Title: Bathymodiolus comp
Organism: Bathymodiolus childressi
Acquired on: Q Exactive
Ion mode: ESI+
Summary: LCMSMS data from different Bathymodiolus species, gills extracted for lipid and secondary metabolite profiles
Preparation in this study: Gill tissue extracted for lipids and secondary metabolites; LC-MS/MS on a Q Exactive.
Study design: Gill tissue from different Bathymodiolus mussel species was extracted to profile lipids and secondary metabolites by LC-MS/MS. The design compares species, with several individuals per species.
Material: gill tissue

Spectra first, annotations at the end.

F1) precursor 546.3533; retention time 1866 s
1) 59.0499: 3
2) 66.9857: 7
3) 71.0863: 1
4) 81.0703: 1
5) 85.1019: 1
6) 86.0969: 17 C5H12N+
7) 89.0602: 6
8) 104.1073: 96 C5H14NO+
9) 133.0860: 2
10) 146.9816: 23 C2H5NaO4P+
11) 184.0736: 6
12) 218.9396: 1
13) 220.9368: 1
14) 223.9473: 2
15) 225.9465: 4
16) 341.3037: 12
17) 443.2504: 2
18) 455.1395: 2
19) 473.1445: 2
20) 487.2795: 100 C23H45NaO7P+
21) 488.2823: 11
22) 503.1740: 1
F2) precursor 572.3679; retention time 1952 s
1) 59.0499: 11 C3H7O+
2) 66.8897: 4
3) 66.8938: 9
4) 86.0969: 21 C5H12N+
5) 89.0603: 10
6) 90.9771: 3
7) 95.0857: 2
8) 101.0598: 2
9) 104.1073: 100 C5H14NO+
10) 117.0912: 3
11) 133.0864: 2
12) 146.9817: 25 C2H5NaO4P+
13) 218.9400: 8
14) 221.9508: 2
15) 339.2888: 5 C19H40NaO3+
16) 357.1783: 3
17) 367.3212: 9 C23H43O3+
18) 421.9638: 2
19) 465.1750: 7
20) 513.2950: 91 C25H47NaO7P+
21) 513.3711: 3
22) 514.3013: 10
F3) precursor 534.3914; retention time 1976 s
1) 60.0815: 2
2) 67.0548: 4
3) 81.0705: 4 C6H9+
4) 86.0968: 8 C5H12N+
5) 91.0544: 2
6) 93.0701: 2
7) 95.0859: 4 C7H11+
8) 104.1073: 100 C5H14NO+
9) 105.0701: 4
10) 109.1015: 3
11) 119.0854: 2
12) 125.0000: 3
13) 184.0733: 17 C5H15NO4P+
14) 215.1803: 2
15) 336.8046: 2
16) 357.2100: 3
17) 362.7816: 2
18) 363.1655: 9
19) 364.7794: 2
20) 366.7772: 3
21) 379.1625: 4
22) 381.1756: 20
F4) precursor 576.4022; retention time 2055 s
1) 57.0707: 1
2) 59.0499: 1
3) 60.0816: 3
4) 69.0707: 1
5) 83.0863: 1
6) 86.0969: 10 C5H12N+
7) 90.9770: 1
8) 95.0861: 1
9) 104.1074: 69 C5H14NO+
10) 124.9997: 1
11) 184.0733: 100 C5H15NO4P+
12) 185.0772: 2
13) 325.2413: 2
14) 339.2200: 3
15) 343.2532: 2
16) 469.1749: 1
17) 497.2802: 2
18) 558.3906: 5
F5) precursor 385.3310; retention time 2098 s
1) 57.0706: 25 C4H9+
2) 59.0499: 100 C3H7O+
3) 67.0548: 19 C5H7+
4) 69.0705: 29 C5H9+
5) 71.0863: 16 C5H11+
6) 81.0705: 35 C6H9+
7) 83.0860: 39 C6H11+
8) 95.0860: 40 C7H11+
9) 97.1017: 35 C7H13+
10) 109.1013: 24 C8H13+
11) 111.1174: 15 C8H15+
12) 117.0913: 32 C6H13O2+
13) 121.1015: 30 C9H13+
14) 135.1169: 25 C10H15+
15) 149.1322: 17 C11H17+
16) 275.2727: 18
17) 293.2844: 27 C20H37O+
18) 319.1418: 81
19) 320.1448: 15
20) 324.3250: 19
21) 337.1520: 16
22) 367.3194: 29
F6) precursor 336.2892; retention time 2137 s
1) 57.0706: 27 C4H9+
2) 59.0499: 27 C3H7O+
3) 67.0549: 64 C5H7+
4) 69.0706: 25 C5H9+
5) 79.0546: 30 C6H7+
6) 81.0704: 66 C6H9+
7) 83.0860: 24 C6H11+
8) 89.0601: 22
9) 93.0704: 58 C7H9+
10) 95.0859: 71 C7H11+
11) 105.0702: 22 C8H9+
12) 107.0858: 44 C8H11+
13) 109.1014: 47 C8H13+
14) 119.0859: 21 C9H11+
15) 121.1014: 100 C9H13+
16) 135.1170: 58 C10H15+
17) 147.1166: 23 C11H15+
18) 149.1323: 37 C11H17+
19) 163.1481: 26 C12H19+
20) 238.2164: 25 C15H28NO+
21) 274.1931: 23
22) 276.1929: 22
F7) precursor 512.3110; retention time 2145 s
1) 57.0342: 3
2) 57.0706: 5 C4H9+
3) 59.0499: 25 C3H7O+
4) 87.0444: 11 C4H7O2+
5) 89.0601: 25
6) 90.9772: 10
7) 95.0859: 4
8) 101.0602: 15 C5H9O2+
9) 104.1073: 46 C5H14NO+
10) 105.1107: 13
11) 120.9670: 4
12) 133.0862: 16
13) 145.9978: 5 C2H6NNaO3P+
14) 176.9924: 55 C3H7NaO5P+
15) 185.0773: 3
16) 185.1156: 3
17) 195.0031: 3
18) 340.7977: 4
19) 389.3006: 6
20) 451.2590: 5 C23H41NaO5P+
21) 469.2688: 100 C23H43NaO6P+
22) 470.2775: 9
F8) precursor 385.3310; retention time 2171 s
1) 57.0707: 49 C4H9+
2) 59.0499: 100 C3H7O+
3) 67.0549: 45 C5H7+
4) 69.0705: 67 C5H9+
5) 71.0861: 52 C5H11+
6) 81.0704: 75 C6H9+
7) 83.0861: 84 C6H11+
8) 93.0704: 23 C7H9+
9) 95.0859: 89 C7H11+
10) 97.1016: 81 C7H13+
11) 107.0860: 27 C8H11+
12) 109.1015: 57 C8H13+
13) 111.1171: 35 C8H15+
14) 117.0911: 24 C6H13O2+
15) 121.1013: 91 C9H13+
16) 123.1170: 36 C9H15+
17) 135.1169: 86 C10H15+
18) 149.1325: 43 C11H17+
19) 275.2732: 70 C20H35+
20) 293.2838: 71 C20H37O+
21) 319.1422: 62
22) 367.3204: 71
F9) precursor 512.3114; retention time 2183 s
1) 57.0706: 8 C4H9+
2) 59.0499: 62 C3H7O+
3) 71.0860: 6 C5H11+
4) 85.1017: 5 C6H13+
5) 87.0444: 18 C4H7O2+
6) 89.0603: 39
7) 90.9771: 23
8) 95.0855: 5 C7H11+
9) 101.0600: 27 C5H9O2+
10) 104.1072: 27 C5H14NO+
11) 105.1105: 5
12) 117.0911: 6 C6H13O2+
13) 133.0859: 19
14) 145.9979: 6 C2H6NNaO3P+
15) 176.9922: 64 C3H7NaO5P+
16) 185.1149: 7 C8H18NaO3+
17) 340.7987: 4
18) 357.2072: 4
19) 389.3006: 7
20) 451.2572: 8
21) 469.2690: 100 C23H43NaO6P+
22) 470.2715: 15
F10) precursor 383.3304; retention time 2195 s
1) 57.0706: 14 C4H9+
2) 59.0499: 100 C3H7O+
3) 69.0706: 16 C5H9+
4) 81.0703: 16 C6H9+
5) 83.0860: 15 C6H11+
6) 95.0858: 16 C7H11+
7) 97.1016: 12 C7H13+
8) 117.0911: 32
9) 159.1164: 12 C12H15+
10) 185.1326: 11 C14H17+
11) 197.1327: 11 C15H17+
12) 199.1485: 17 C15H19+
13) 211.1480: 24 C16H19+
14) 213.1637: 17 C16H21+
15) 225.1636: 12 C17H21+
16) 253.1954: 13 C19H25+
17) 276.8699: 12
18) 318.1488: 13
19) 319.1419: 25
20) 365.3201: 38 C27H41+
21) 366.3241: 21
22) 383.3293: 19 C27H43O+ (precursor)
F11) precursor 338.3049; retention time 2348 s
1) 57.0706: 60 C4H9+
2) 59.0498: 39 C3H7O+
3) 60.0815: 58
4) 67.0549: 39 C5H7+
5) 69.0705: 53 C5H9+
6) 71.0861: 27 C5H11+
7) 81.0704: 78 C6H9+
8) 83.0862: 72 C6H11+
9) 95.0860: 100 C7H11+
10) 97.1016: 48 C7H13+
11) 101.0601: 24 C5H9O2+
12) 107.0859: 40 C8H11+
13) 109.1014: 66 C8H13+
14) 121.1014: 46 C9H13+
15) 123.1169: 31 C9H15+
16) 135.1166: 56 C10H15+
17) 142.9387: 25
18) 256.8791: 38
19) 270.8765: 47
20) 300.8677: 67
21) 321.3146: 24
22) 335.1658: 60
F12) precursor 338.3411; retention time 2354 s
1) 57.0707: 94 C4H9+
2) 59.0499: 51 C3H7O+
3) 60.0816: 71 C3H10N+
4) 67.0548: 37 C5H7+
5) 69.0705: 75 C5H9+
6) 71.0861: 38 C5H11+
7) 81.0704: 75 C6H9+
8) 83.0861: 87 C6H11+
9) 95.0858: 100 C7H11+
10) 97.1018: 70 C7H13+
11) 107.0858: 37 C8H11+
12) 109.1016: 65 C8H13+
13) 111.1171: 35 C8H15+
14) 119.0192: 51
15) 121.1012: 41 C9H13+
16) 135.1167: 67 C10H15+
17) 256.8779: 56
18) 270.8759: 54
19) 300.8679: 77
20) 306.2408: 34
21) 335.1664: 66
22) 338.3408: 57 C22H44NO+ (precursor)
F13) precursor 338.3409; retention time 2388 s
1) 57.0707: 58 C4H9+
2) 69.0705: 68 C5H9+
3) 71.0861: 53 C5H11+
4) 81.0704: 55 C6H9+
5) 83.0860: 84 C6H11+
6) 85.1016: 32 C6H13+
7) 95.0859: 57 C7H11+
8) 97.1015: 100 C7H13+
9) 100.0761: 33 C5H10NO+
10) 109.1014: 45 C8H13+
11) 111.0806: 23 C7H11O+
12) 111.1170: 53 C8H15+
13) 114.0916: 37 C6H12NO+
14) 121.1013: 44 C9H13+
15) 123.1169: 28 C9H15+
16) 128.1069: 26 C7H14NO+
17) 135.1168: 52 C10H15+
18) 149.1323: 35 C11H17+
19) 163.1480: 24 C12H19+
20) 303.3040: 44
21) 321.3147: 39
22) 338.3414: 60 C22H44NO+ (precursor)
F14) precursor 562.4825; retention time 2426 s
1) 60.0451: 4 C2H6NO+
2) 66.9537: 3
3) 90.0552: 3 C3H8NO2+
4) 95.0859: 3 C7H11+
5) 102.0550: 3 C4H8NO2+
6) 109.1012: 2 C8H13+
7) 120.0656: 2 C4H10NO3+
8) 123.1168: 2 C9H15+
9) 129.0547: 2 C6H9O3+
10) 137.1325: 3 C10H17+
11) 149.1327: 2 C11H17+
12) 163.1478: 3 C12H19+
13) 191.1794: 4 C14H23+
14) 338.2697: 3 C20H36NO3+
15) 352.2841: 2
16) 373.2070: 2
17) 508.4503: 2
18) 526.4612: 14
19) 527.4617: 3
20) 544.4722: 48 C35H62NO3+
21) 545.4760: 8
22) 562.4822: 100 C35H64NO4+ (precursor)
F15) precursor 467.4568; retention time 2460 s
1) 57.0707: 1
2) 59.0500: 2
3) 89.0602: 1
4) 90.9771: 1
5) 101.0600: 10 C5H9O2+
6) 254.2478: 100 C16H32NO+
7) 255.2509: 8
8) 267.2793: 12 C17H35N2+
9) 285.2898: 55
10) 286.2932: 5
11) 295.3180: 2
12) 467.4533: 1 C29H59N2O2+ (precursor)
F16) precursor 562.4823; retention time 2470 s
1) 59.0498: 2 C3H7O+
2) 60.0451: 4 C2H6NO+
3) 81.0703: 2 C6H9+
4) 90.0553: 3 C3H8NO2+
5) 95.0858: 3 C7H11+
6) 102.0553: 2 C4H8NO2+
7) 109.1013: 2 C8H13+
8) 120.0655: 2 C4H10NO3+
9) 123.1168: 2 C9H15+
10) 137.1325: 3 C10H17+
11) 149.1325: 2 C11H17+
12) 163.1481: 4 C12H19+
13) 176.1278: 2 C8H18NO3+
14) 191.1790: 4 C14H23+
15) 302.8670: 2
16) 338.2682: 3
17) 352.2831: 3
18) 526.4612: 15
19) 527.4603: 3
20) 544.4723: 41 C35H62NO3+
21) 545.4753: 8
22) 562.4821: 100 C35H64NO4+ (precursor)
F17) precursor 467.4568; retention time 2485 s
1) 57.0706: 6 C4H9+
2) 59.0500: 13 C3H7O+
3) 71.0862: 7 C5H11+
4) 87.0443: 2
5) 89.0601: 12
6) 90.9771: 8
7) 97.1017: 2
8) 101.0601: 70 C5H9O2+
9) 102.0634: 2
10) 133.0857: 6
11) 254.2478: 100 C16H32NO+
12) 255.2516: 6
13) 264.9942: 2
14) 267.2799: 12 C17H35N2+
15) 268.9455: 2
16) 285.2897: 52
17) 286.2931: 4
18) 294.3162: 2
19) 295.3185: 14
20) 312.8360: 2
21) 313.3301: 5
22) 341.2376: 2
F18) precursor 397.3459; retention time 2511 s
1) 57.0706: 14 C4H9+
2) 59.0499: 29 C3H7O+
3) 69.0705: 100 C5H9+
4) 81.0704: 18 C6H9+
5) 83.0860: 13 C6H11+
6) 84.9603: 23
7) 95.0859: 33 C7H11+
8) 109.1014: 52 C8H13+
9) 111.1170: 86 C8H15+
10) 121.1010: 16 C9H13+
11) 123.1170: 18 C9H15+
12) 135.1169: 16 C10H15+
13) 227.1788: 16
14) 258.8762: 28
15) 263.0801: 14
16) 274.8717: 14
17) 302.8667: 45
18) 304.8647: 29
19) 306.8640: 14
20) 342.7966: 35
21) 379.3357: 44
22) 383.2271: 20
F19) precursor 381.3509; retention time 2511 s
1) 69.0705: 29 C5H9+
2) 81.0704: 50 C6H9+
3) 95.0859: 54 C7H11+
4) 97.1015: 44 C7H13+
5) 109.1014: 80 C8H13+
6) 121.1014: 29 C9H13+
7) 123.1169: 39 C9H15+
8) 133.1013: 21 C10H13+
9) 135.1167: 29 C10H15+
10) 147.1167: 29 C11H15+
11) 149.1324: 30 C11H17+
12) 161.1323: 28 C12H17+
13) 175.1480: 26 C13H19+
14) 203.1791: 42 C15H23+
15) 217.1949: 45 C16H25+
16) 229.1948: 100 C17H25+
17) 243.2107: 22 C18H27+
18) 257.2259: 22
19) 285.2572: 27
20) 299.2731: 25
21) 340.7982: 21
22) 381.3512: 94 C28H45+ (precursor)
F20) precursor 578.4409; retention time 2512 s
1) 81.0705: 16 C6H9+
2) 85.0289: 50 C4H5O2+
3) 95.0860: 25 C7H11+
4) 97.1015: 14 C7H13+
5) 109.1014: 35 C8H13+
6) 123.1169: 16 C9H15+
7) 127.0390: 17 C6H7O3+
8) 135.1167: 11 C10H15+
9) 145.0495: 36 C6H9O4+
10) 149.1327: 15 C11H17+
11) 163.0601: 26 C6H11O5+
12) 175.1482: 11 C13H19+
13) 203.1794: 23 C15H23+
14) 217.1952: 30 C16H25+
15) 229.1951: 65 C17H25+
16) 231.2110: 12 C17H27+
17) 243.2107: 15 C18H27+
18) 257.2262: 14 C19H29+
19) 285.2576: 23 C21H33+
20) 299.2736: 20 C22H35+
21) 381.3515: 100 C28H45+
22) 382.3556: 12
F21) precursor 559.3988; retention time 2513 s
1) 59.0499: 90 C3H7O+
2) 69.0705: 23 C5H9+
3) 81.0704: 34 C6H9+
4) 85.0289: 87 C4H5O2+
5) 95.0860: 54 C7H11+
6) 109.1015: 83 C8H13+
7) 117.0914: 22 C6H13O2+
8) 121.1014: 31 C9H13+
9) 123.1171: 29 C9H15+
10) 127.0390: 52 C6H7O3+
11) 145.0495: 28 C6H9O4+
12) 147.1165: 24 C11H15+
13) 159.1165: 27 C12H15+
14) 161.1327: 25 C12H17+
15) 173.1325: 30 C13H17+
16) 201.1633: 36
17) 215.1797: 37 C16H23+
18) 227.1790: 59
19) 241.1949: 28 C18H25+
20) 257.2259: 24
21) 379.3359: 100 C28H43+
22) 397.3485: 24 C28H45O+
F22) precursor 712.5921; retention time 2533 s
1) 57.0706: 30 C4H9+
2) 58.0606: 3
3) 58.9925: 4
4) 59.0499: 5 C3H7O+
5) 69.0705: 3
6) 71.0862: 32 C5H11+
7) 85.1014: 30 C6H13+
8) 87.0446: 8 C4H7O2+
9) 89.0602: 100
10) 90.9769: 6
11) 97.9174: 3
12) 107.0716: 3
13) 117.0912: 4 C6H13O2+
14) 133.0859: 53
15) 177.1127: 15
16) 394.3545: 3
17) 396.1594: 3
18) 571.4747: 4
19) 583.3998: 6
20) 633.4406: 4
F23) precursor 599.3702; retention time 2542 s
1) 57.0343: 11 C3H5O+
2) 59.0499: 100 C3H7O+
3) 71.0861: 2
4) 80.9481: 2
5) 89.0603: 14
6) 90.9770: 13
7) 95.0853: 2
8) 99.0811: 2
9) 101.0600: 18 C5H9O2+
10) 103.0755: 3
11) 115.0753: 3
12) 117.0910: 19 C6H13O2+
13) 133.0863: 4
14) 139.0157: 2
15) 221.1636: 2
16) 352.7982: 2
17) 371.8632: 3
18) 396.3855: 2
19) 418.2676: 4
20) 491.3115: 2
21) 493.2091: 3
22) 581.3837: 9
F24) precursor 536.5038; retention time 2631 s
1) 57.0707: 3
2) 67.0550: 3
3) 70.0658: 4
4) 80.0501: 5 C5H6N+
5) 81.0705: 4
6) 82.0657: 12 C5H8N+
7) 89.0601: 5
8) 90.9772: 3
9) 93.0702: 3
10) 94.0654: 3
11) 95.0859: 4
12) 121.1012: 3
13) 133.0862: 4
14) 133.1012: 4 C10H13+
15) 147.1166: 4 C11H15+
16) 166.1594: 3
17) 180.1749: 3
18) 262.2527: 100 C18H32N+
19) 263.2561: 8
20) 280.2633: 11
21) 299.0613: 7
22) 364.7798: 4
F25) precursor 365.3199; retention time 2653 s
1) 69.0706: 35 C5H9+
2) 81.0704: 38 C6H9+
3) 95.0859: 40 C7H11+
4) 107.0857: 21 C8H11+
5) 109.1014: 44 C8H13+
6) 119.0857: 16 C9H11+
7) 121.1014: 19 C9H13+
8) 123.1169: 23 C9H15+
9) 131.0855: 17 C10H11+
10) 133.1012: 25 C10H13+
11) 135.1168: 23 C10H15+
12) 145.1012: 81 C11H13+
13) 147.1167: 36 C11H15+
14) 149.1323: 22 C11H17+
15) 157.1009: 20 C12H13+
16) 159.1169: 100 C12H15+
17) 161.1326: 22 C12H17+
18) 173.1322: 26 C13H17+
19) 199.1481: 23 C15H19+
20) 213.1638: 17 C16H21+
21) 338.8000: 27
22) 365.3194: 58 C27H41+ (precursor)

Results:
F1 (546.3533): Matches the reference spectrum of LPC 18:0: C26H54NO7P, ion [M+Na]+. Belongs to lysophosphatidylcholine.
F2 (572.3679): C28H56NNaO7P+; most likely C28H56NO7P as [M+Na]+. No structure assigned. Class: Glycerophospholipids.
F3 (534.3914): Composition C28H57NO6P+; not identified further. Class: Glycerophospholipids.
F4 (576.4022): [M+H]+ of LPC 22:2, C30H58NO7P (rule-based lipid annotation). Double-bond position and branching are not determined.
F5 (385.3310): Lipid MG 20:1 (C23H44O4, [M+H]+); chains and positions are not fixed.
F6 (336.2892): Composition C21H38NO2+; not identified further.
F7 (512.3110): C25H48NNaO6P+; most likely C25H48NO6P as [M+Na]+. No structure assigned. Class: Glycerophospholipids.
Chance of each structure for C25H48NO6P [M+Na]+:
  CCCCCCCCC=CCCCCCCCCC#COCC(O)COP(=O)(O)OCCN, p=0.57
  none of these, p=0.43
F8 (385.3310): Lipid MG 20:1 (C23H44O4, [M+H]+); chains and positions are not fixed.
F9 (512.3114): C25H48NNaO6P+; most likely C25H48NO6P as [M+Na]+. No structure assigned. Class: Glycerophospholipids.
Chance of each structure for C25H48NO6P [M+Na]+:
  CCCCCCCCC=CCCCCCCCCC#COCC(O)COP(=O)(O)OCCN, p=0.57
  none of these, p=0.43
F10 (383.3304): Composition C27H43O+; not identified further.
Chance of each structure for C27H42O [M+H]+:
  CC(C)CCCC(C)C1CC=C2C3=C(CCC21C)C1(C)CCC(O)CC1=CC3, p=0.15
  none of these, p=0.85
F11 (338.3049): Composition C21H40NO2+; not identified further.
F12 (338.3411): Composition C22H44NO+; not identified further. Possibly formed in the source.
F13 (338.3409): Composition C22H44NO+; not identified further. Class: Fatty Acyls. Possibly formed in the source.
F14 (562.4825): C35H64NO4+; most likely C35H63NO4 as [M+H]+. No structure assigned.
Chance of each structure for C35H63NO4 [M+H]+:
  35-aminobacteriohopane-31,32,33,34-tetrol, CC(CC(O)C(O)C(O)C(O)CN)C1CCC2(C)C1CCC1(C)C2CCC2C3(C)CCCC(C)(C)C3CCC21C, p=0.16
  CC(C(O)C(O)C(O)C(O)CN)C1CCC2(C)C1CCC1(C)C2CCC2C3(C)CCC(C)C(C)(C)C3CCC21C (in silico), p=0.05
  none of these, p=0.79
F15 (467.4568): C29H59N2O2+; most likely C29H58N2O2 as [M+H]+. No structure assigned. Class: Fatty Acyls.
Chance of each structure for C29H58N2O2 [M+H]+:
  CCCCCCCCCCCC(=O)N(C)CCCN(C)C(=O)CCCCCCCCCCC (in silico), p=0.21
  none of these, p=0.79
F16 (562.4823): C35H64NO4+; most likely C35H63NO4 as [M+H]+. No structure assigned.
Chance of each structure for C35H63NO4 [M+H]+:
  35-aminobacteriohopane-31,32,33,34-tetrol, CC(CC(O)C(O)C(O)C(O)CN)C1CCC2(C)C1CCC1(C)C2CCC2C3(C)CCCC(C)(C)C3CCC21C, p=0.16
  CC(C(O)C(O)C(O)C(O)CN)C1CCC2(C)C1CCC1(C)C2CCC2C3(C)CCC(C)C(C)(C)C3CCC21C (in silico), p=0.05
  none of these, p=0.79
F17 (467.4568): C29H59N2O2+; most likely C29H58N2O2 as [M+H]+. No structure assigned. Class: Fatty Acyls.
Chance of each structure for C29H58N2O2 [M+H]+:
  CCCCCCCCCCCC(=O)N(C)CCCN(C)C(=O)CCCCCCCCCCC (in silico), p=0.21
  none of these, p=0.79
F18 (397.3459): Composition C28H45O+; not identified further. Class: Steroids and steroid derivatives.
F19 (381.3509): Composition C28H45+; not identified further. Class: Steroids and steroid derivatives.
F20 (578.4409): Composition C34H60NO6+; not identified further. Class: Steroids and steroid derivatives.
F21 (559.3988): Composition C34H55O6+; not identified further. Class: Steroids and steroid derivatives.
F22 (712.5921): C38H82NO10+; most likely C38H78O10 as [M+NH4]+. No structure assigned. Class: Organooxygen compounds.
Chance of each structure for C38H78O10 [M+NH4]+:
  CCCCCCCCCCCCCCCCCCCCOCCOCCOCCOCCOCCOCCOCCOCCOCCO (in silico), p=0.14
  CCCCCCCCCCCCCCCCCCOCCOCCOCCOCCOCCOCCOCCOCCOCCOCC, p=0.05
  CCCCCCCCCCCCCCCCCCOCC(C)OCC(C)OCCOCCOCCOCCOCCOCCOCCO (in silico), p=0.03
  none of these, p=0.78
F23 (599.3702): C34H56KO6+; most likely C34H56O6 as [M+K]+. No structure assigned. Class: Steroids and steroid derivatives. This ion alone may not settle the call.
F24 (536.5038): C34H66NO3+; most likely C34H65NO3 as [M+H]+. No structure assigned.
F25 (365.3199): Composition C27H41+; not identified further. Class: Steroids and steroid derivatives.
Chance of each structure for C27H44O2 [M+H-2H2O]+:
  CC(C)=CCCC(C)C1CCC2C3C(O)C=C4CC(O)CCC4(C)C3CCC12C, p=0.09
  cholesta-5,7-dien-3beta,25-diol, CC(CCCC(C)(C)O)C1CCC2C3=CC=C4CC(O)CCC4(C)C3CCC21C, p=0.04
  none of these, p=0.87
